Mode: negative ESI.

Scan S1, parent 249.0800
strong (>30%): 96.9601 [HO4S-] 249.0800 [precursor]
weak (<5%): 79.9570
Annotation?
Composition C10H17O5S-; not identified further. Confidence 0.94. Collision energy 27.5.

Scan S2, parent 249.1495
strong (>30%): 69.0346 [C4H5O-] 231.1389 [C15H19O2- (H2O lost)] 249.1494 [precursor]
medium (5-30%): 59.0138 [C2H3O2-] 112.9855 193.1232 [C12H17O2- (C3H4O lost)] 204.0425 205.1228 205.1595 [C14H21O- (CO2 lost)] 221.1545 [C14H21O2- (CO lost)]
weak (<5%): 149.1334 [C11H17-] 154.9738 167.1073 [C10H15O2- (C5H6O lost)] 219.0655
What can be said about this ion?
Ion C15H21O3-, likely [M-H]- of C15H22O3; structure open. Likely class: Fatty Acyls. Confidence 0.97. Collision energy 27.5.

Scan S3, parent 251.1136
strong (>30%): 59.0138 [C2H3O2-] 71.0138 [C3H3O2-] 73.0294 [C3H5O2-] 85.0295 [C4H5O2-] 101.0244 [C4H5O3-] 113.0245 [C5H5O3-] 161.0455 [C6H9O5- (C4H10O2 lost)] 251.1134 [precursor]
medium (5-30%): 55.0188 [C3H3O-] 83.0139 [C4H3O2-] 89.0244 [C3H5O3-] 99.0088 [C4H3O3-] 119.0350 [C4H7O4-] 159.0298
Which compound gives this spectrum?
Composition C10H19O7-; not identified further. Confidence 1.00. Collision energy 27.5.

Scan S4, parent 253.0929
strong (>30%): 59.0138 [C2H3O2-]
medium (5-30%): 61.9883
weak (<5%): 71.0138 73.0295 89.0245 101.0246 193.0718 253.0950 [precursor]
Which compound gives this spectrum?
Tentative composition C9H17O8-. Confidence 0.57. Collision energy 27.5.

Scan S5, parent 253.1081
strong (>30%): 59.0138 [C2H3O2-] 176.0842 [C11H12O2-•] 191.1077 [C12H15O2- (CH2O3 lost)] 235.0974 [C13H15O4- (H2O lost)]
medium (5-30%): 72.9930 [C2HO3-] 97.0659 [C6H9O-] 137.0972 [C9H13O-] 149.0971 [C10H13O-] 175.0764 [C11H11O2- (C2H6O3 lost)] 193.0712 217.0869 [C13H13O3- (2 H2O lost)]
weak (<5%): 109.0661 236.1014 253.1099 [precursor]
What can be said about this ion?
Ion C13H17O5-, likely [M-H]- of C13H18O5; structure open. Confidence 0.93. Collision energy 27.5.
Candidates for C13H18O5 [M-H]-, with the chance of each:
  7% CC12CCC(=O)C(C(O)CC(=O)O)C1CCC2=O
  4% CC12C(=O)CCC1C(CCC(=O)O)C(=O)CC2O
  89% other

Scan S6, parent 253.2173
strong (>30%): 59.0138 [C2H3O2-] 253.2175 [precursor]
medium (5-30%): 61.9882 110.0151 135.0465 193.0716 234.2843
Which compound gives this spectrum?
Ion C16H29O2-, likely [M-H]- of C16H30O2; structure open. Confidence 0.95. Collision energy 27.5.
Candidates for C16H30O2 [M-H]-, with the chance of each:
  30% 11Z-Tetradecenyl acetate, CCC=CCCCCCCCCCCOC(C)=O
  4% 12-methyltridec-11-enyl acetate, CC(=O)OCCCCCCCCCCC=C(C)C
  66% other

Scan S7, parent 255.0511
strong (>30%): 148.0166 153.0558 [C8H9O3-] 163.0401 [C9H7O3- (C2H4O4 lost)] 225.0403 [C10H9O6- (CH2O lost)] 255.0509 [precursor]
medium (5-30%): 108.0217 109.0297 [C6H5O2-] 120.0219 166.0268 181.0506 [C9H9O4- (C2H2O3 lost)] 207.0299 [C10H7O5- (CH4O2 lost)]
weak (<5%): 123.0454 [C7H7O2-] 192.0063 211.1331
Best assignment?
Ion C11H11O7-, likely [M-H]- of C11H12O7; structure open. Confidence 0.98. Collision energy 27.5.

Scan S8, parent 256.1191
strong (>30%): 88.0404 [C3H6NO2-] 256.1190 [precursor]
medium (5-30%): 71.0138 [C3H3O2-] 115.0038 [C4H3O4-] 132.0303 [C4H6NO4-] 141.0921 [C8H13O2-] 212.1289 [C11H18NO3- (CO2 lost)]
weak (<5%): 96.9932 114.0196 [C4H4NO3-] 140.1082 [C8H14NO-] 238.1082
Annotation?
Ion C12H18NO5-, likely [M-H]- of C12H19NO5; structure open. Likely class: Carboxylic acids and derivatives. Confidence 0.99. Collision energy 27.5.

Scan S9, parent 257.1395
strong (>30%): 257.1394 [precursor]
medium (5-30%): 137.0972 [C9H13O-] 181.1235 [C11H17O2- (C2H4O3 lost)] 183.1390 [C11H19O2- (C2H2O3 lost)] 211.1339 [C12H19O3- (CH2O2 lost)]
weak (<5%): 57.0345 [C3H5O-] 69.0346 [C4H5O-] 123.0817 [C8H11O-] 149.0972 [C10H13O-] 151.1132 [C10H15O-] 153.1289 [C10H17O-] 163.1130 [C11H15O- (C2H6O4 lost)] 165.1284 [C11H17O- (C2H4O4 lost)] 193.1234 [C12H17O2- (CH2O2 + H2O lost)]
Identity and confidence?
Composition C13H21O5-; not identified further. Confidence 1.00. Collision energy 27.5.

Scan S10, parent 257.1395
strong (>30%): 139.0765 [C8H11O2-] 155.1078 [C9H15O2-] 213.1496 [C12H21O3- (CO2 lost)] 257.1394 [precursor]
medium (5-30%): 57.0345 [C3H5O-] 83.0501 [C5H7O-] 98.0373 124.0529 [C7H8O2-•] 137.0972 [C9H13O-] 138.0686 153.0922 [C9H13O2-] 179.1077 [C11H15O2- (C2H6O3 lost)] 195.1390 [C12H19O2- (CH2O3 lost)]
weak (<5%): 101.0245 [C4H5O3-]
What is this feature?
Composition C13H21O5-; not identified further. Confidence 1.00. Collision energy 27.5.

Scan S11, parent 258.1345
strong (>30%): 88.0404 [C3H6NO2-] 142.1237 [C8H16NO-] 258.1353 [precursor]
medium (5-30%): 59.0138 [C2H3O2-] 71.0138 [C3H3O2-] 115.0037 [C4H3O4-] 132.0302 [C4H6NO4-] 143.1078 [C8H15O2-] 214.1446 [C11H20NO3- (CO2 lost)]
weak (<5%): 96.9932 114.0196 196.1346 228.1085 240.1246 [C12H18NO4- (H2O lost)]
What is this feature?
Composition C12H20NO5-; not identified further. Confidence 1.00. Collision energy 27.5.

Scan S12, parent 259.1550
strong (>30%): 209.1182 [C12H17O3- (CH6O2 lost)]
medium (5-30%): 83.0502 [C5H7O-] 227.1287 [C12H19O4- (CH4O lost)]
weak (<5%): 59.0138 [C2H3O2-] 80.0267 84.0216 163.1127 [C11H15O- (C2H8O4 lost)] 165.1287 210.1219
What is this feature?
Ion C13H23O5-, likely [M-H]- of C13H24O5; structure open. Confidence 0.99. Collision energy 27.5.

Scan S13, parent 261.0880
strong (>30%): 74.0247 [C2H4NO2-] 116.0354 [C4H6NO3-] 132.0456 [C8H6NO-] 261.0880 [precursor]
medium (5-30%): 70.0298 [C3H4NO-] 98.0248 [C4H4NO2-] 128.0355 [C5H6NO3-] 144.0456 [C9H6NO-] 201.0669 [C11H9N2O2- (C2H4O2 lost)]
weak (<5%): 59.0138 [C2H3O2-] 72.0455 [C3H6NO-] 96.9600 175.0877 219.0775
What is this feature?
Composition C13H13N2O4-; not identified further. Confidence 1.00. Collision energy 27.5.

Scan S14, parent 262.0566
strong (>30%): 85.0295 [C4H5O2-] 96.0455 [C5H6NO-]
medium (5-30%): 87.0451 [C4H7O2-] 97.0295 [C5H5O2-] 112.0406 [C5H6NO2-] 128.0354 [C5H6NO3-] 129.0194 [C5H5O4-] 140.0352 [C6H6NO3-] 141.0194 [C6H5O4-] 142.0143 [C5H4NO4-] 158.0458 [C6H8NO4-] 165.0405 [C5H9O6- (C4H3NO2 lost)] 171.0774 262.0567 [precursor]
Best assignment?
Ion C9H12NO8-, likely [M-H]- of C9H13NO8; structure open. Confidence 0.94. Collision energy 27.5.
Candidates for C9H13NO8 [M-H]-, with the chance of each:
  27% Ascorbalamic acid, O=C(O)C1CC(O)(C2(O)OCC(O)C2O)C(=O)N1
  5% O=C1NC(=O)C(C2OC(CO)C(O)C(O)C2O)O1
  68% other

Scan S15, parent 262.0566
strong (>30%): 85.0294 [C4H5O2-] 96.0455 [C5H6NO-]
medium (5-30%): 69.0346 [C4H5O-] 71.0138 [C3H3O2-] 87.0452 [C4H7O2-] 97.0294 [C5H5O2-] 99.0087 [C4H3O3-] 128.0354 [C5H6NO3-] 129.0194 [C5H5O4-] 140.0349 [C6H6NO3-] 141.0193 [C6H5O4-] 158.0457 [C6H8NO4-] 171.0775 262.0554 [precursor]
What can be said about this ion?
Ion C9H12NO8-, likely [M-H]- of C9H13NO8; structure open. Confidence 0.94. Collision energy 27.5.
Candidates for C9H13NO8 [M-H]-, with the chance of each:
  27% Ascorbalamic acid, O=C(O)C1CC(O)(C2(O)OCC(O)C2O)C(=O)N1
  5% O=C1NC(=O)C(C2OC(CO)C(O)C(O)C2O)O1
  68% other

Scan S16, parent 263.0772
strong (>30%): 59.0138 [C2H3O2-]
weak (<5%): 96.9602 101.0242 175.0763 221.1020
What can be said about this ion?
Ion C10H15O8-, likely [M-H]- of C10H16O8; structure open. Confidence 0.80. Collision energy 27.5.

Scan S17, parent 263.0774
strong (>30%): 59.0138 [C2H3O2-]
weak (<5%): 188.0720
Annotation?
Composition C10H15O8-; not identified further. Confidence 0.98. Collision energy 27.5.
Candidates, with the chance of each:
  5% cellulose acetate, CC(=O)OCC1OC(O)C(OC(C)=O)C(O)C1O as [M-H]-
  5% Gabosine K, CC(=O)OCC1=CC(O)C(O)C(O)C1O as [M+HCOO]-
  4% CC(=O)OCC1OC(O)(COC(C)=O)C(O)C1O as [M-H]-
  4% [(2R,3S)-3-acetyloxy-5-hydroxyoxolan-2-yl]methyl acetate, CC(=O)OCC1OC(O)CC1OC(C)=O as [M+HCOO]-
  82% other

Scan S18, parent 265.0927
strong (>30%): 265.0927 [precursor]
medium (5-30%): 59.0138 [C2H3O2-] 71.0138 [C3H3O2-] 85.0294 [C4H5O2-] 89.0245 [C3H5O3-] 101.0244 [C4H5O3-] 103.0401 [C4H7O3-]
weak (<5%): 57.0344 [C3H5O-] 58.0059 87.0087 [C3H3O3-] 95.0138 [C5H3O2-] 113.0246 [C5H5O3-] 119.0348 [C4H7O4-] 179.0562 [C6H11O6- (C4H6O2 lost)]
What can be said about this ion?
Ion C10H17O8-, likely [M-H]- of C10H18O8; structure open. Likely class: Organooxygen compounds. Confidence 0.99. Collision energy 27.5.
Candidates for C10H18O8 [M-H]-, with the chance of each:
  23% CC(C)(OC1OC(CO)C(O)C(O)C1O)C(=O)O
  77% other

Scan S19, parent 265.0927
strong (>30%): 265.0928 [precursor]
medium (5-30%): 59.0138 [C2H3O2-] 71.0138 [C3H3O2-] 85.0295 [C4H5O2-] 89.0244 [C3H5O3-] 101.0244 [C4H5O3-] 103.0401 [C4H7O3-]
weak (<5%): 57.0344 [C3H5O-] 58.0060 95.0137 [C5H3O2-] 113.0245 [C5H5O3-] 119.0350 [C4H7O4-] 145.0504 179.0563 [C6H11O6- (C4H6O2 lost)]
Identity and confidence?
Ion C10H17O8-, likely [M-H]- of C10H18O8; structure open. Confidence 0.99. Collision energy 27.5.
Candidates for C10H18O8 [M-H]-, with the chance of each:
  23% CC(C)(OC1OC(CO)C(O)C(O)C1O)C(=O)O
  77% other

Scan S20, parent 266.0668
strong (>30%): 88.0404 [C3H6NO2-] 132.0303 [C4H6NO4-]
medium (5-30%): 71.0138 [C3H3O2-] 105.0194 [C3H5O4-] 107.0503 [C7H7O-] 115.0038 [C4H3O4-] 133.0293 [C8H5O2-] 150.0561 [C8H8NO2-] 266.0670 [precursor]
weak (<5%): 114.0196 151.0403 161.0243
Which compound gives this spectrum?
Ion C12H12NO6-, likely [M-H]- of C12H13NO6; structure open. Confidence 0.99. Collision energy 27.5.
Candidates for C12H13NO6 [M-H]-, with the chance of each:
  22% 2-[[2-(4-hydroxyphenyl)acetyl]amino]butanedioic acid, O=C(O)CC(NC(=O)Cc1ccc(O)cc1)C(=O)O (in silico)
  78% other

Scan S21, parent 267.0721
strong (>30%): 59.0138 [C2H3O2-] 87.0088 [C3H3O3-]
medium (5-30%): 71.0138 [C3H3O2-] 85.0295 [C4H5O2-] 89.0244 [C3H5O3-] 101.0244 [C4H5O3-] 103.0401 [C4H7O3-] 105.0442 113.0243 [C5H5O3-] 267.0717 [precursor]
weak (<5%): 60.0170 61.0181 119.0353 [C4H7O4-] 161.0459 [C6H9O5-]
Best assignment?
Formula C9H16O9 ([M-H]-), rings plus double bonds: 2. No structure assigned. Collision energy 27.5.

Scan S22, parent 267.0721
strong (>30%): 59.0138 [C2H3O2-] 87.0088 [C3H3O3-]
medium (5-30%): 71.0138 [C3H3O2-] 85.0295 [C4H5O2-] 89.0244 [C3H5O3-] 101.0244 [C4H5O3-] 103.0401 [C4H7O3-] 105.0442 113.0243 [C5H5O3-] 267.0717 [precursor]
weak (<5%): 60.0170 61.0181 119.0353 [C4H7O4-] 161.0459 [C6H9O5-]
What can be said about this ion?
Best formula C9H16O9 as [M-H]-; not identified further. Collision energy 27.5.

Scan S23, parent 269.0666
strong (>30%): 166.0271 [C8H6O4-•] 181.0506 [C9H9O4- (C3H4O3 lost)]
medium (5-30%): 87.0088 [C3H3O3-] 151.0036
weak (<5%): 107.0137 182.0539 269.0654 [precursor]
Which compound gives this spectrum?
Ion C12H13O7-, likely [M-H]- of C12H14O7; structure open. Confidence 0.98. Collision energy 27.5.
Candidates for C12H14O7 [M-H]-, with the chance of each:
  12% COC(=O)c1ccc(OC(CO)C(=O)O)c(OC)c1 (in silico)
  88% other

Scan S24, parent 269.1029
strong (>30%): 121.0296 [C7H5O2-] 167.1078 [C10H15O2-] 177.0920 [C11H13O2- (C2H4O4 lost)] 269.1027 [precursor]
medium (5-30%): 83.0502 [C5H7O-] 96.9601 97.0294 [C5H5O2-] 111.0452 [C6H7O2-] 123.0815 [C8H11O-] 149.0971 [C10H13O-] 179.1076 [C11H15O2- (C2H2O4 lost)] 195.1028 [C11H15O3- (C2H2O3 lost)] 239.0924 [C12H15O5- (CH2O lost)] 251.0925 [C13H15O5- (H2O lost)]
What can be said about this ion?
Ion C13H17O6-, likely [M-H]- of C13H18O6; structure open. Confidence 0.93. Collision energy 27.5.

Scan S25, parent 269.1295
strong (>30%): 269.1294 [precursor]
medium (5-30%): 254.1059 [C15H14N2O2-•]
weak (<5%): 59.0137 [C2H3O2-] 61.9882 120.0455 [C7H6NO-] 211.0872 225.0659 225.1033 [C14H13N2O- (C2H4O lost)] 226.1246 [C15H16NO- (HNCO lost)] 239.0827 [C14H11N2O2- (C2H6 lost)] 240.0882 241.1345 [C15H17N2O- (CO lost)] 251.1203 [C16H15N2O- (H2O lost)] 253.0982 [C15H13N2O2- (CH4 lost)]
Annotation?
Ion C16H17N2O2-, likely [M-H]- of C16H18N2O2; structure open. Confidence 0.98. Collision energy 27.5.

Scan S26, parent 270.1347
strong (>30%): 70.0297 [C3H4NO-] 96.9931 [C4HO3-] 114.0197 [C4H4NO3-] 140.1081 [C8H14NO-] 238.1083 [C12H16NO4- (CH4O lost)]
medium (5-30%): 123.0816 [C8H11O-] 166.1239 [C10H16NO-] 194.1183 [C11H16NO2- (C2H4O3 lost)]
weak (<5%): 61.9882 71.0138 108.0219 115.0233 146.0459 270.1363 [precursor]
Identity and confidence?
Ion C13H20NO5-, likely [M-H]- of C13H21NO5; structure open. Confidence 0.99. Collision energy 27.5.
Candidates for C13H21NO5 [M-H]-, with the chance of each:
  8% 2-[(2-cyclohexylacetyl)amino]-4-methoxy-4-oxobutanoic acid, COC(=O)CC(NC(=O)CC1CCCCC1)C(=O)O
  4% COC(=O)CC(NC(=O)CCC1CCCC1)C(=O)O
  4% COC(=O)CC(NC(=O)C1C(C)(C)C1(C)C)C(=O)O
  3% CCCCCC=CC(=O)NC(CC(=O)OC)C(=O)O (in silico)
  81% other

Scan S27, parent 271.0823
strong (>30%): 108.0217 [C6H4O2-•]
medium (5-30%): 71.0138 [C3H3O2-] 101.0245 [C4H5O3-] 109.0299 [C6H5O2-] 139.0765 161.0455 [C6H9O5-]
weak (<5%): 85.0295 [C4H5O2-] 113.0244 [C5H5O3-] 151.0401 [C8H7O3-] 151.0764 163.0398 [C9H7O3-] 179.1077 209.1180 227.1287
What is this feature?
[M-H]-, C12H16O7, OCC1OC(Oc2ccc(O)cc2)C(O)C(O)C1O, Arbutin [level 2] No standard was run, so an isomer is possible. Collision energy 27.5.

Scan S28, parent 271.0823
strong (>30%): 142.9986 [C5H3O5-] 174.0169 [C6H6O6-•]
medium (5-30%): 59.0138 [C2H3O2-] 71.0138 [C3H3O2-] 72.9931 [C2HO3-] 97.0656 [C6H9O-] 99.0088 [C4H3O3-] 108.0218 112.9881 [C4HO4-] 125.0610 [C7H9O2-] 137.0608 [C8H9O2-] 153.0556 [C8H9O3-] 173.0089 [C6H5O6- (C6H10O lost)] 193.0506 [C10H9O4- (C2H6O3 lost)]
Best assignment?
Tentative composition C12H15O7-. Confidence 0.89. Collision energy 27.5.

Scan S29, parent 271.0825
strong (>30%): 174.0169 [C6H6O6-•]
medium (5-30%): 59.0137 [C2H3O2-] 72.9932 [C2HO3-] 99.0088 [C4H3O3-] 107.0140 109.0660 [C7H9O-] 112.9882 [C4HO4-] 119.0503 [C8H7O-] 142.9987 [C5H3O5-] 151.0037 153.0558 [C8H9O3-] 193.0505 [C10H9O4- (C2H6O3 lost)]
weak (<5%): 71.0139 [C3H3O2-] 125.0609 [C7H9O2-]
Identity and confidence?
Tentative composition C12H15O7-. Confidence 0.89. Collision energy 27.5.

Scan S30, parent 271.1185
strong (>30%): 139.0765 [C8H11O2-] 151.0765 [C9H11O2-] 179.1078 [C11H15O2- (C2H4O4 lost)] 209.1181 [C12H17O3- (CH2O3 lost)] 227.1287 [C12H19O4- (CO2 lost)] 271.1185 [precursor]
medium (5-30%): 57.0345 [C3H5O-] 109.0660 [C7H9O-] 123.0815 [C8H11O-] 124.0530 [C7H8O2-•] 136.0531 153.0923 [C9H13O2-] 161.0973 [C11H13O-] 191.1075 [C12H15O2- (CH4O4 lost)]
What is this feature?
Ion C13H19O6-, likely [M-H]- of C13H20O6; structure open. Confidence 0.99. Collision energy 27.5.

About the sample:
Source given for the study: Melia azedarach
Mass spectrometer: Q Exactive
Project: Reference metabolome of Melia azedarach, several tissues, redundant spectra removed
